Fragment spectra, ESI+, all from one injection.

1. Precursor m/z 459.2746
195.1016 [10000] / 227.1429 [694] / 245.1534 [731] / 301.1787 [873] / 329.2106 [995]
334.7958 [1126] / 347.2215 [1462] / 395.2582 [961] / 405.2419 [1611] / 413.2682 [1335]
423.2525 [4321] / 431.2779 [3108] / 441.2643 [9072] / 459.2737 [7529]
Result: Ion formula C27H39O6+; adduct and structure open. Estimated probability 1.00. It comes off at 6.4 min.
Peak assignments: m/z 195.1016 C11H15O3+; m/z 227.1429 C16H19O+; m/z 245.1534 C16H21O2+; m/z 301.1787 C19H25O3+; m/z 329.2106 C21H29O3+; m/z 347.2215 C21H31O4+; m/z 395.2582 C26H35O3+ (CH2O2 + H2O lost); m/z 405.2419 C27H33O3+ (3 H2O lost); m/z 413.2682 C26H37O4+ (CH2O2 lost); m/z 423.2525 C27H35O4+ (2 H2O lost); m/z 431.2779 C26H39O5+ (CO lost); m/z 441.2643 C27H37O5+ (H2O lost); m/z 459.2737 precursor

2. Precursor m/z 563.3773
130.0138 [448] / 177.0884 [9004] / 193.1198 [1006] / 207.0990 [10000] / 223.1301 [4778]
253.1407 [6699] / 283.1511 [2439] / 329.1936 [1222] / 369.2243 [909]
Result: Unknown. It comes off at 6.4 min.

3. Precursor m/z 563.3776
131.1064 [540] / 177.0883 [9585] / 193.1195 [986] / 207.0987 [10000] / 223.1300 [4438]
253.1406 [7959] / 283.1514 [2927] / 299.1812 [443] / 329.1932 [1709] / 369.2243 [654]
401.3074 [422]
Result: Unknown. It comes off at 6.4 min.

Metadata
Source: Allium sativum
Acquired on: Orbitrap Fusion
Run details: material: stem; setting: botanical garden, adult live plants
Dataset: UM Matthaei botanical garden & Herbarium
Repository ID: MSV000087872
